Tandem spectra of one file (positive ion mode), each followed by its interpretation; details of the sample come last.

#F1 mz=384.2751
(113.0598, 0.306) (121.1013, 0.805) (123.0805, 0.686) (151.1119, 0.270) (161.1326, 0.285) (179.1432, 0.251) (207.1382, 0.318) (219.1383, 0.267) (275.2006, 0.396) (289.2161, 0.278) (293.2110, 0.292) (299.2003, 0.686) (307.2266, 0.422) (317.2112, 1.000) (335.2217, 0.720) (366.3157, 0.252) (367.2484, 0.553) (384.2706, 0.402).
Composition C21H38NO5+; not identified further. Retention 9.9 min.
Fragment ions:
- 384.2706: C21H38NO5+ precursor
- 367.2484: C21H35O5+
- 335.2217: C20H31O4+
- 317.2112: C20H29O3+
- 307.2266: C19H31O3+
- 299.2003: C20H27O2+
- 293.2110: C18H29O3+
- 289.2161: C19H29O2+
- 275.2006: C18H27O2+
- 207.1382: C13H19O2+
- 179.1432: C12H19O+
- 161.1326: C12H17+
- 151.1119: C10H15O+
- 123.0805: C8H11O+
- 121.1013: C9H13+
- 113.0598: C6H9O2+

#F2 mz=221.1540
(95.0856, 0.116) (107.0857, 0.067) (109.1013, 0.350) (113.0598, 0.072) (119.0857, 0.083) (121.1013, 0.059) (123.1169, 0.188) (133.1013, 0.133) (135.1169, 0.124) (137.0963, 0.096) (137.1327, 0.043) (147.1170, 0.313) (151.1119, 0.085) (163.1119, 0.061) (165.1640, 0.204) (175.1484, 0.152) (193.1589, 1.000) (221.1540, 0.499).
Composition C14H21O2+; not identified further. Retention 9.9 min.
Fragment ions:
- 221.1540: C14H21O2+ precursor
- 193.1589: C13H21O+
- 175.1484: C13H19+
- 165.1640: C12H21+
- 163.1119: C11H15O+
- 151.1119: C10H15O+
- 147.1170: C11H15+
- 137.1327: C10H17+
- 137.0963: C9H13O+
- 135.1169: C10H15+
- 133.1013: C10H13+
- 123.1169: C9H15+
- 121.1013: C9H13+
- 119.0857: C9H11+
- 113.0598: C6H9O2+
- 109.1013: C8H13+
- 107.0857: C8H11+
- 95.0856: C7H11+

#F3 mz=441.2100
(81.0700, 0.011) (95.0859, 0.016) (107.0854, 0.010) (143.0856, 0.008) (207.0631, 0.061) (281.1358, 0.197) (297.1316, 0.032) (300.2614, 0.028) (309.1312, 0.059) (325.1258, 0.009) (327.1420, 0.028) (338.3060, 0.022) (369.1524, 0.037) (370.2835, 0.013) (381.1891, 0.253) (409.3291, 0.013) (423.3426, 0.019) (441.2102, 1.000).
C20H34NaO9+; most likely C20H34O9 as [M+Na]+. No structure assigned. Retention 9.9 min.
Fragment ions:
- 441.2102: C20H34NaO9+ precursor
- 381.1891: C18H30NaO7+
- 369.1524: C16H26NaO8+
- 327.1420: C14H24NaO7+
- 309.1312: C14H22NaO6+
- 297.1316: C13H22NaO6+
- 281.1358: C13H22NaO5+
- 207.0631: C9H12NaO4+
- 107.0854: C8H11+
- 95.0859: C7H11+
- 81.0700: C6H9+

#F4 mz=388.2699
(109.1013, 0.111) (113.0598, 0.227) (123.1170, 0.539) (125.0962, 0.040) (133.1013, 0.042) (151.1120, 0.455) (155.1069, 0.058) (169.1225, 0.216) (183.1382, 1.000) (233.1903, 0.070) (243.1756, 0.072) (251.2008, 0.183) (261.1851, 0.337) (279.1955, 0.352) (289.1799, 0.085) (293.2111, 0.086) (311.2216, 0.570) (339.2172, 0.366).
Composition C20H38NO6+; not identified further. Retention 9.9 min.
Fragment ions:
- 339.2172: C19H31O5+
- 311.2216: C18H31O4+
- 293.2111: C18H29O3+
- 289.1799: C18H25O3+
- 279.1955: C17H27O3+
- 261.1851: C17H25O2+
- 251.2008: C16H27O2+
- 243.1756: C17H23O+
- 183.1382: C11H19O2+
- 169.1225: C10H17O2+
- 155.1069: C9H15O2+
- 151.1120: C10H15O+
- 133.1013: C10H13+
- 125.0962: C8H13O+
- 123.1170: C9H15+
- 113.0598: C6H9O2+
- 109.1013: C8H13+

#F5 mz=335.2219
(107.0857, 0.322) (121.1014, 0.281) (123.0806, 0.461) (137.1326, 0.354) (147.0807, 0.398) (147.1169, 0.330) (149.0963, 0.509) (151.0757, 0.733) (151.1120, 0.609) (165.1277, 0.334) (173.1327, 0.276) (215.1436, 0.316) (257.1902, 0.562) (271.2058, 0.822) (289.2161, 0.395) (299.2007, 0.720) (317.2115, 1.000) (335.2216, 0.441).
Composition C20H31O4+; not identified further. Retention 10.0 min.
Fragment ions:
- 335.2216: C20H31O4+ precursor
- 317.2115: C20H29O3+
- 299.2007: C20H27O2+
- 289.2161: C19H29O2+
- 271.2058: C19H27O+
- 257.1902: C18H25O+
- 215.1436: C15H19O+
- 173.1327: C13H17+
- 165.1277: C11H17O+
- 151.1120: C10H15O+
- 151.0757: C9H11O2+
- 149.0963: C10H13O+
- 147.1169: C11H15+
- 147.0807: C10H11O+
- 137.1326: C10H17+
- 123.0806: C8H11O+
- 121.1014: C9H13+
- 107.0857: C8H11+

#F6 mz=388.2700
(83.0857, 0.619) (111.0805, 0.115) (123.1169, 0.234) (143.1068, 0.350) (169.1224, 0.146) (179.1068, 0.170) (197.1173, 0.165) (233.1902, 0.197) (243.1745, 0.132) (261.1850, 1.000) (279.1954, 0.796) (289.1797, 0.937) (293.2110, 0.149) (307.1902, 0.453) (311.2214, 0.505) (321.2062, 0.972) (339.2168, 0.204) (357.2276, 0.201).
Composition C20H38NO6+; not identified further. Retention 10.0 min.
Fragment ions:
- 357.2276: C19H33O6+
- 339.2168: C19H31O5+
- 321.2062: C19H29O4+
- 311.2214: C18H31O4+
- 307.1902: C18H27O4+
- 293.2110: C18H29O3+
- 289.1797: C18H25O3+
- 279.1954: C17H27O3+
- 261.1850: C17H25O2+
- 243.1745: C17H23O+
- 197.1173: C11H17O3+
- 179.1068: C11H15O2+
- 169.1224: C10H17O2+
- 143.1068: C8H15O2+
- 123.1169: C9H15+
- 111.0805: C7H11O+
- 83.0857: C6H11+

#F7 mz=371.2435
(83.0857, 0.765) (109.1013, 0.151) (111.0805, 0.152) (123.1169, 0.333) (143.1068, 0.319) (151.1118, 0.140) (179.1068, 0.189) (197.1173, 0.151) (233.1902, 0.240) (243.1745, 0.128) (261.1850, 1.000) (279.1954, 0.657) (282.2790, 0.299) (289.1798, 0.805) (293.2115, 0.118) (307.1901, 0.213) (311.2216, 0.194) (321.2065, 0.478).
C20H35O6+; most likely C20H34O6 as [M+H]+. No structure assigned. Retention 10.0 min.
Fragment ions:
- 321.2065: C19H29O4+
- 311.2216: C18H31O4+
- 307.1901: C18H27O4+
- 293.2115: C18H29O3+
- 289.1798: C18H25O3+
- 279.1954: C17H27O3+
- 261.1850: C17H25O2+
- 243.1745: C17H23O+
- 233.1902: C16H25O+
- 197.1173: C11H17O3+
- 179.1068: C11H15O2+
- 151.1118: C10H15O+
- 143.1068: C8H15O2+
- 123.1169: C9H15+
- 111.0805: C7H11O+
- 109.1013: C8H13+
- 83.0857: C6H11+

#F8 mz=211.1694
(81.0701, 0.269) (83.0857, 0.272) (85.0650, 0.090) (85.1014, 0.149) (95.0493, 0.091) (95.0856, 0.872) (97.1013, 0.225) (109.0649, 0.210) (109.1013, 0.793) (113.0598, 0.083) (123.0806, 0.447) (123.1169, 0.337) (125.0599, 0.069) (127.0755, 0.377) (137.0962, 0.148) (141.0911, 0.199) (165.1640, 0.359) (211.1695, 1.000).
C13H23O2+; most likely C13H22O2 as [M+H]+. No structure assigned. Retention 10.1 min.
Fragment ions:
- 211.1695: C13H23O2+ precursor
- 165.1640: C12H21+
- 141.0911: C8H13O2+
- 137.0962: C9H13O+
- 127.0755: C7H11O2+
- 125.0599: C7H9O2+
- 123.1169: C9H15+
- 123.0806: C8H11O+
- 113.0598: C6H9O2+
- 109.1013: C8H13+
- 109.0649: C7H9O+
- 97.1013: C7H13+
- 95.0856: C7H11+
- 95.0493: C6H7O+
- 85.1014: C6H13+
- 85.0650: C5H9O+
- 83.0857: C6H11+
- 81.0701: C6H9+

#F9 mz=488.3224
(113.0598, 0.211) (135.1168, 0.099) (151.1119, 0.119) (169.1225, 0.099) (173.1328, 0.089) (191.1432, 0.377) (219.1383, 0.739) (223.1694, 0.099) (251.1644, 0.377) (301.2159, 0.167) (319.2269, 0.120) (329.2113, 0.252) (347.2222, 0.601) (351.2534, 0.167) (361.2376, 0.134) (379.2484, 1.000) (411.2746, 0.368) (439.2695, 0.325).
C25H46NO8+; most likely C25H42O8 as [M+NH4]+. No structure assigned. Retention 10.2 min.
Fragment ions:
- 439.2695: C24H39O7+
- 411.2746: C23H39O6+
- 379.2484: C22H35O5+
- 361.2376: C22H33O4+
- 351.2534: C21H35O4+
- 251.1644: C15H23O3+
- 223.1694: C14H23O2+
- 219.1383: C14H19O2+
- 191.1432: C13H19O+
- 173.1328: C13H17+
- 169.1225: C10H17O2+
- 151.1119: C10H15O+
- 135.1168: C10H15+
- 113.0598: C6H9O2+

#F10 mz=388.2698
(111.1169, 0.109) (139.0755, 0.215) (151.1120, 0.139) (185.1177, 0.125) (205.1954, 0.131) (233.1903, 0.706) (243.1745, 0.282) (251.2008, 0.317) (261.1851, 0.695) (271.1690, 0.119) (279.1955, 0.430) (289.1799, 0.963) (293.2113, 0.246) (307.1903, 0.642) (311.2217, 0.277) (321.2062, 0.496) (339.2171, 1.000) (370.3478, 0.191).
C20H38NO6+; most likely C20H34O6 as [M+NH4]+. No structure assigned. Retention 10.3 min.
Fragment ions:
- 339.2171: C19H31O5+
- 321.2062: C19H29O4+
- 311.2217: C18H31O4+
- 307.1903: C18H27O4+
- 293.2113: C18H29O3+
- 289.1799: C18H25O3+
- 279.1955: C17H27O3+
- 271.1690: C18H23O2+
- 261.1851: C17H25O2+
- 251.2008: C16H27O2+
- 243.1745: C17H23O+
- 205.1954: C15H25+
- 185.1177: C10H17O3+
- 151.1120: C10H15O+
- 139.0755: C8H11O2+
- 111.1169: C8H15+

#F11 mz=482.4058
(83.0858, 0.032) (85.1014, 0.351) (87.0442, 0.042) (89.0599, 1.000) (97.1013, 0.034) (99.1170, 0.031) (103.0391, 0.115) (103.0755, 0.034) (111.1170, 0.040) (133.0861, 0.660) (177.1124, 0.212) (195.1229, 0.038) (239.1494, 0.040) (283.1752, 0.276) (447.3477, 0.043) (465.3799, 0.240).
C25H56NO7+; most likely C25H52O7 as [M+NH4]+. No structure assigned. Retention 10.8 min.
Fragment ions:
- 465.3799: C25H53O7+
- 283.1752: C12H27O7+
- 111.1170: C8H15+
- 103.0391: C4H7O3+
- 87.0442: C4H7O2+
- 85.1014: C6H13+
Chance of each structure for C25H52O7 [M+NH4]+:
- 0.30 CCCCCCCCCCCCCOCCOCCOCCOCCOCCOCCO
- 0.09 CC(C)CCCCCCCCCCOCCOCCOCCOCCOCCOCCO
- 0.61 not listed

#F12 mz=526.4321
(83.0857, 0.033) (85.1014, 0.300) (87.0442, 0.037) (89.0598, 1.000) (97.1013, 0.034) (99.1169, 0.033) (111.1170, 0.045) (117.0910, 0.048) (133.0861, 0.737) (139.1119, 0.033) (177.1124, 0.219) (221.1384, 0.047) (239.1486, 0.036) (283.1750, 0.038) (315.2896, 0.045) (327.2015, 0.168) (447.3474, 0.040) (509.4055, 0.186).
C27H60NO8+; most likely C27H56O8 as [M+NH4]+. No structure assigned. Retention 10.8 min.
Fragment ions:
- 509.4055: C27H57O8+
- 327.2015: C14H31O8+
- 117.0910: C6H13O2+
- 111.1170: C8H15+
- 85.1014: C6H13+
Chance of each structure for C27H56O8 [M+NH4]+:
- 0.19 CCCCCCCCCCCCCOCCOCCOCCOCCOCCOCCOCCO
- 0.10 CCCCCCCCCCCC(C)OCCOCCOCCOCCOCCOCCOCCO (in silico)
- 0.71 not listed

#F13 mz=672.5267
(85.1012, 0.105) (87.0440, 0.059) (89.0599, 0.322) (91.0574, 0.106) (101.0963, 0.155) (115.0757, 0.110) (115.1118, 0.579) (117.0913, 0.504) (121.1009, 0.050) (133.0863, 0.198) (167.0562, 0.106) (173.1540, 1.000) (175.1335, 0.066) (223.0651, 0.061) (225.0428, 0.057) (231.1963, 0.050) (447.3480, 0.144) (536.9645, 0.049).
C34H74NO11+; most likely C34H70O11 as [M+NH4]+. No structure assigned. Retention 11.0 min.
Fragment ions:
- 231.1963: C13H27O3+
- 175.1335: C9H19O3+
- 173.1540: C10H21O2+
- 167.0562: C5H11O6+
- 133.0863: C6H13O3+
- 121.1009: C9H13+
- 117.0913: C6H13O2+
- 115.1118: C7H15O+
- 115.0757: C6H11O2+
- 101.0963: C6H13O+
- 89.0599: C4H9O2+
- 87.0440: C4H7O2+
- 85.1012: C6H13+
Chance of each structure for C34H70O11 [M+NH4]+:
- 0.15 CCCCOC(C)COC(C)COC(C)COC(C)COC(C)COC(C)COC(C)COC(C)COC(C)COC(C)CO
- 0.12 CCCCOCC(C)OCC(C)OCC(C)OCC(C)OCC(C)OCC(C)OCC(C)OCC(C)OCC(C)OCC(C)O (in silico)
- 0.73 not listed

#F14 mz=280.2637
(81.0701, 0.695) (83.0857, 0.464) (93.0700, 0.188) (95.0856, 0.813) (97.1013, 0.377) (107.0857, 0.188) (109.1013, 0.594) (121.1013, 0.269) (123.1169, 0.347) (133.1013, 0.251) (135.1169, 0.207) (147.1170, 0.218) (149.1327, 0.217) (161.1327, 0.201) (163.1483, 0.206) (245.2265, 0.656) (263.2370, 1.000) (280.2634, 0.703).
Composition C18H34NO+; not identified further. Class: Fatty Acyls. Retention 11.0 min.
Fragment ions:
- 280.2634: C18H34NO+ precursor
- 263.2370: C18H31O+
- 245.2265: C18H29+
- 163.1483: C12H19+
- 149.1327: C11H17+
- 147.1170: C11H15+
- 135.1169: C10H15+
- 133.1013: C10H13+
- 123.1169: C9H15+
- 121.1013: C9H13+
- 109.1013: C8H13+
- 107.0857: C8H11+
- 97.1013: C7H13+
- 95.0856: C7H11+
- 93.0700: C7H9+
- 83.0857: C6H11+
- 81.0701: C6H9+

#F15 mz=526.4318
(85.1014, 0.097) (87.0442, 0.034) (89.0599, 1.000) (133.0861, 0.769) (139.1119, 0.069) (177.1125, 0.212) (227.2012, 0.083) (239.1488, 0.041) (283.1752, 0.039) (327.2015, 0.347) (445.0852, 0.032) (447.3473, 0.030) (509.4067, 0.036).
C27H60NO8+; most likely C27H56O8 as [M+NH4]+. No structure assigned. Retention 11.0 min.
Fragment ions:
- 327.2015: C14H31O8+
- 239.1488: C10H23O6+
- 227.2012: C14H27O2+
- 139.1119: C9H15O+
- 85.1014: C6H13+
Chance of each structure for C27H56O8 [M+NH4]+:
- 0.19 CCCCCCCCCCCCCOCCOCCOCCOCCOCCOCCOCCO
- 0.10 CCCCCCCCCCCC(C)OCCOCCOCCOCCOCCOCCOCCO (in silico)
- 0.71 not listed

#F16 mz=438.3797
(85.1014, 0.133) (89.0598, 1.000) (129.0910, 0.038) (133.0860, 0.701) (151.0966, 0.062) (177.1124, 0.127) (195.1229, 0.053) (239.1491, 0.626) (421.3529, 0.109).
C23H52NO6+; most likely C23H48O6 as [M+NH4]+. No structure assigned. Retention 11.0 min.
Fragment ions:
- 421.3529: C23H49O6+
- 239.1491: C10H23O6+
- 195.1229: C8H19O5+
- 151.0966: C6H15O4+
- 85.1014: C6H13+
Chance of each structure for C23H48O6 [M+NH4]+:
- 0.30 2-[2-[2-[2-(2-tridecoxyethoxy)ethoxy]ethoxy]ethoxy]ethanol, CCCCCCCCCCCCCOCCOCCOCCOCCOCCO
- 0.70 not listed

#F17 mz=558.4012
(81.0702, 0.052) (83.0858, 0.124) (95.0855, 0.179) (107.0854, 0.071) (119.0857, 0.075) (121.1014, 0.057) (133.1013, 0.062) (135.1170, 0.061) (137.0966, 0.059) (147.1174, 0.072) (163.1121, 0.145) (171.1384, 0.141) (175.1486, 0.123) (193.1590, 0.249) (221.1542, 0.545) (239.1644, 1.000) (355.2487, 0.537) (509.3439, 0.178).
C30H56NO8+; most likely C30H52O8 as [M+NH4]+. No structure assigned. Retention 11.1 min.
Fragment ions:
- 355.2487: C20H35O5+
- 239.1644: C14H23O3+
- 221.1542: C14H21O2+
- 193.1590: C13H21O+
- 175.1486: C13H19+
- 171.1384: C10H19O2+
- 163.1121: C11H15O+
- 147.1174: C11H15+
- 137.0966: C9H13O+
- 135.1170: C10H15+
- 133.1013: C10H13+
- 121.1014: C9H13+
- 119.0857: C9H11+
- 107.0854: C8H11+
- 95.0855: C7H11+
- 83.0858: C6H11+
- 81.0702: C6H9+

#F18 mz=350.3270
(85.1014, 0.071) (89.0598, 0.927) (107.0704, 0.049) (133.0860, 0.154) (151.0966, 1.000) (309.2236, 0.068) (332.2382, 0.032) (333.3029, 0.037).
C19H44NO4+; most likely C19H40O4 as [M+NH4]+. No structure assigned. Retention 11.1 min.
Fragment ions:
- 151.0966: C6H15O4+
- 107.0704: C4H11O3+
- 85.1014: C6H13+
Chance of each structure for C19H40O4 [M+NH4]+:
- 0.50 2-[2-(2-tridecoxyethoxy)ethoxy]ethanol, CCCCCCCCCCCCCOCCOCCOCCO
- 0.09 2-[2-(2-tridecan-2-yloxyethoxy)ethoxy]ethanol, CCCCCCCCCCCC(C)OCCOCCOCCO
- 0.41 not listed

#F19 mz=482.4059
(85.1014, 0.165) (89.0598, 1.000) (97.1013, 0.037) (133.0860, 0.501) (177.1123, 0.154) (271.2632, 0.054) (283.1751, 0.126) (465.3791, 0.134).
C25H56NO7+; most likely C25H52O7 as [M+NH4]+. No structure assigned. Class: Organooxygen compounds. Retention 11.1 min.
Fragment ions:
- 465.3791: C25H53O7+
- 283.1751: C12H27O7+
- 85.1014: C6H13+
Chance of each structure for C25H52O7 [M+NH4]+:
- 0.30 CCCCCCCCCCCCCOCCOCCOCCOCCOCCOCCO
- 0.09 CC(C)CCCCCCCCCCOCCOCCOCCOCCOCCOCCO
- 0.61 not listed

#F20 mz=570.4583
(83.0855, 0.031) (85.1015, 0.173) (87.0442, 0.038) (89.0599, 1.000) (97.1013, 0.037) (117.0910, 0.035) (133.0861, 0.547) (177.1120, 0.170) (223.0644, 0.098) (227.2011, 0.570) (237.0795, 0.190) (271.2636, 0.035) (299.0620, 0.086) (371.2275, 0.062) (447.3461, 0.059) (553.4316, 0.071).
C29H64NO9+; most likely C29H60O9 as [M+NH4]+. No structure assigned. Retention 11.1 min.
Fragment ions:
- 553.4316: C29H61O9+
- 371.2275: C16H35O9+
- 227.2011: C14H27O2+
- 177.1120: C8H17O4+
- 133.0861: C6H13O3+
- 89.0599: C4H9O2+
- 85.1015: C6H13+
Chance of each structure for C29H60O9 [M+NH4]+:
- 0.30 CCCCCCCCCCCCCOCCOCCOCCOCCOCCOCCOCCOCCO
- 0.07 CC(C)CCCCCCCCCCOCCOCCOCCOCCOCCOCCOCCOCCO
- 0.63 not listed

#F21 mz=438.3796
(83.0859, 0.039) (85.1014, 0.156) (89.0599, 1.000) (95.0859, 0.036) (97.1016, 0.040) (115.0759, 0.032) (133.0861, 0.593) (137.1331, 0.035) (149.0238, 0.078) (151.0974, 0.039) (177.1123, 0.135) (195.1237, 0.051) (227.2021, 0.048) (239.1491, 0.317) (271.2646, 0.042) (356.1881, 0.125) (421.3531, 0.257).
C23H52NO6+; most likely C23H48O6 as [M+NH4]+. No structure assigned. Retention 11.1 min.
Fragment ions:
- 421.3531: C23H49O6+
- 239.1491: C10H23O6+
- 195.1237: C8H19O5+
- 85.1014: C6H13+
Chance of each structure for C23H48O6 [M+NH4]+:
- 0.30 2-[2-[2-[2-(2-tridecoxyethoxy)ethoxy]ethoxy]ethoxy]ethanol, CCCCCCCCCCCCCOCCOCCOCCOCCOCCO
- 0.70 not listed

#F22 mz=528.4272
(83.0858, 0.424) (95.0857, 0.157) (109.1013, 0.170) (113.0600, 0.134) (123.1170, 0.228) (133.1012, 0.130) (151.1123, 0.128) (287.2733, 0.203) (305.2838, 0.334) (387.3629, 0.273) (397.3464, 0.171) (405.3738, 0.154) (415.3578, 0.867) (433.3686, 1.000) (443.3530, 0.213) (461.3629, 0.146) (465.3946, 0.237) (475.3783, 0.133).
Composition C30H58NO6+; not identified further. Retention 11.2 min.
Fragment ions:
- 475.3783: C30H51O4+
- 465.3946: C29H53O4+
- 461.3629: C29H49O4+
- 443.3530: C29H47O3+
- 433.3686: C28H49O3+
- 415.3578: C28H47O2+
- 405.3738: C27H49O2+
- 397.3464: C28H45O+
- 387.3629: C27H47O+
- 305.2838: C21H37O+
- 287.2733: C21H35+
- 151.1123: C10H15O+
- 133.1012: C10H13+
- 123.1170: C9H15+
- 113.0600: C6H9O2+
- 109.1013: C8H13+
- 95.0857: C7H11+
- 83.0858: C6H11+

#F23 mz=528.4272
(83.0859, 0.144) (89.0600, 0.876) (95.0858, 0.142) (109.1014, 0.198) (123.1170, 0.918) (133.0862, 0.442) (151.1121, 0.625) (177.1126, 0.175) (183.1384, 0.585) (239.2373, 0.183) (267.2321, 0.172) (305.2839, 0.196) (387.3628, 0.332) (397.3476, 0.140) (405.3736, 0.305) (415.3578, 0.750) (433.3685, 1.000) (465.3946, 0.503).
Composition C30H58NO6+; not identified further. Retention 11.4 min.
Fragment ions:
- 465.3946: C29H53O4+
- 433.3685: C28H49O3+
- 415.3578: C28H47O2+
- 405.3736: C27H49O2+
- 397.3476: C28H45O+
- 387.3628: C27H47O+
- 305.2839: C21H37O+
- 267.2321: C17H31O2+
- 239.2373: C16H31O+
- 183.1384: C11H19O2+
- 151.1121: C10H15O+
- 123.1170: C9H15+
- 109.1014: C8H13+
- 95.0858: C7H11+
- 83.0859: C6H11+

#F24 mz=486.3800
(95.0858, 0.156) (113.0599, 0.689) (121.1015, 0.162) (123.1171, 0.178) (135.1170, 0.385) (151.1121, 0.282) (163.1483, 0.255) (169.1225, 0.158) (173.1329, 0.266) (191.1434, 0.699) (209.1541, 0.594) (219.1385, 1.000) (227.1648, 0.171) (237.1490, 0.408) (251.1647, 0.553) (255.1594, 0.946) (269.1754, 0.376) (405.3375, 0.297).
Composition C27H52NO6+; not identified further. Retention 11.5 min.
Fragment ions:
- 405.3375: C26H45O3+
- 269.1754: C15H25O4+
- 255.1594: C14H23O4+
- 251.1647: C15H23O3+
- 237.1490: C14H21O3+
- 227.1648: C13H23O3+
- 219.1385: C14H19O2+
- 209.1541: C13H21O2+
- 191.1434: C13H19O+
- 173.1329: C13H17+
- 169.1225: C10H17O2+
- 163.1483: C12H19+
- 151.1121: C10H15O+
- 135.1170: C10H15+
- 123.1171: C9H15+
- 121.1015: C9H13+
- 113.0599: C6H9O2+
- 95.0858: C7H11+

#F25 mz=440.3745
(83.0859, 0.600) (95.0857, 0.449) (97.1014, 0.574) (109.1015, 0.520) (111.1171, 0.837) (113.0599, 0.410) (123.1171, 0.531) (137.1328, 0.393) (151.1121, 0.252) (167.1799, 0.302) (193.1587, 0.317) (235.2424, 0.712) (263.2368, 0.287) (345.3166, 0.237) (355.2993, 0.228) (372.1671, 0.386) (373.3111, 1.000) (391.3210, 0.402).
Composition C26H50NO4+; not identified further. Retention 11.5 min.
Fragment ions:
- 391.3210: C25H43O3+
- 373.3111: C25H41O2+
- 355.2993: C25H39O+
- 345.3166: C24H41O+
- 263.2368: C18H31O+
- 235.2424: C17H31+
- 193.1587: C13H21O+
- 167.1799: C12H23+
- 151.1121: C10H15O+
- 137.1328: C10H17+
- 123.1171: C9H15+
- 113.0599: C6H9O2+
- 111.1171: C8H15+
- 109.1015: C8H13+
- 97.1014: C7H13+
- 95.0857: C7H11+
- 83.0859: C6H11+

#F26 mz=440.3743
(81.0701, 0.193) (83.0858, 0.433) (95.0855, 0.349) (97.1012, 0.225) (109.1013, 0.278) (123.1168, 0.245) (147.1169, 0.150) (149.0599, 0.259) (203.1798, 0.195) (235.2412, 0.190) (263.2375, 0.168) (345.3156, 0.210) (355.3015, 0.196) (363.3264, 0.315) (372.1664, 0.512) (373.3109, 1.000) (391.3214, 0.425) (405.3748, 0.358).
C26H50NO4+; most likely C26H46O4 as [M+NH4]+. No structure assigned. Retention 11.7 min.
Fragment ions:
- 391.3214: C25H43O3+
- 373.3109: C25H41O2+
- 363.3264: C24H43O2+
- 355.3015: C25H39O+
- 345.3156: C24H41O+
- 263.2375: C18H31O+
- 203.1798: C15H23+
- 149.0599: C9H9O2+
- 147.1169: C11H15+
- 123.1168: C9H15+
- 109.1013: C8H13+
- 97.1012: C7H13+
- 95.0855: C7H11+
- 83.0858: C6H11+
- 81.0701: C6H9+

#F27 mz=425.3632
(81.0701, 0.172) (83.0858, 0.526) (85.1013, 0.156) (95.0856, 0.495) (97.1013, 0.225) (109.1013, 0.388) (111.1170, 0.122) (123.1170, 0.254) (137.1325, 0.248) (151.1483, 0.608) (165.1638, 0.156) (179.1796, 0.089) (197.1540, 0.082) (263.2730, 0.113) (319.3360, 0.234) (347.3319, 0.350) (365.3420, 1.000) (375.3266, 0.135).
Composition C26H49O4+; not identified further. Retention 11.7 min.
Fragment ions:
- 375.3266: C25H43O2+
- 365.3420: C24H45O2+
- 347.3319: C24H43O+
- 319.3360: C23H43+
- 263.2730: C19H35+
- 197.1540: C12H21O2+
- 179.1796: C13H23+
- 165.1638: C12H21+
- 151.1483: C11H19+
- 137.1325: C10H17+
- 123.1170: C9H15+
- 111.1170: C8H15+
- 109.1013: C8H13+
- 97.1013: C7H13+
- 95.0856: C7H11+
- 85.1013: C6H13+
- 83.0858: C6H11+
- 81.0701: C6H9+

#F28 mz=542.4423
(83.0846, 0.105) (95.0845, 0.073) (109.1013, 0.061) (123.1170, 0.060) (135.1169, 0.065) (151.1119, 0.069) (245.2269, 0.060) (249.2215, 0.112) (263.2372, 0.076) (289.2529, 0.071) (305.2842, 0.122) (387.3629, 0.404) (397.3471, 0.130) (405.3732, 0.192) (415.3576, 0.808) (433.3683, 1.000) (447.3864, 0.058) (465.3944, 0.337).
C31H60NO6+; most likely C31H56O6 as [M+NH4]+. No structure assigned. Retention 11.7 min.
Fragment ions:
- 465.3944: C29H53O4+
- 433.3683: C28H49O3+
- 415.3576: C28H47O2+
- 405.3732: C27H49O2+
- 397.3471: C28H45O+
- 305.2842: C21H37O+
- 289.2529: C20H33O+
- 263.2372: C18H31O+
- 249.2215: C17H29O+
- 245.2269: C18H29+
- 151.1119: C10H15O+
- 135.1169: C10H15+
- 123.1170: C9H15+
- 109.1013: C8H13+

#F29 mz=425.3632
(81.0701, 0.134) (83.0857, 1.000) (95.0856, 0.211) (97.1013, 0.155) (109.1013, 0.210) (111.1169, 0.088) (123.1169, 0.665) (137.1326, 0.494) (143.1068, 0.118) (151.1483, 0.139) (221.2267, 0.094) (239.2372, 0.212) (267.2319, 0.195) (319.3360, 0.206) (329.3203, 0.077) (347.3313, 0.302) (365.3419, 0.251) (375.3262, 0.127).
Composition C26H49O4+; not identified further. Retention 11.8 min.
Fragment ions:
- 375.3262: C25H43O2+
- 365.3419: C24H45O2+
- 347.3313: C24H43O+
- 329.3203: C24H41+
- 319.3360: C23H43+
- 267.2319: C17H31O2+
- 239.2372: C16H31O+
- 221.2267: C16H29+
- 151.1483: C11H19+
- 143.1068: C8H15O2+
- 137.1326: C10H17+
- 123.1169: C9H15+
- 111.1169: C8H15+
- 109.1013: C8H13+
- 97.1013: C7H13+
- 95.0856: C7H11+
- 83.0857: C6H11+
- 81.0701: C6H9+

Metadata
Source given for the study: environmental samples
Mass spectrometer: Q Exactive
Extract: solid-phase extraction (PPL)
Setting: coral reef, Moorea
Material: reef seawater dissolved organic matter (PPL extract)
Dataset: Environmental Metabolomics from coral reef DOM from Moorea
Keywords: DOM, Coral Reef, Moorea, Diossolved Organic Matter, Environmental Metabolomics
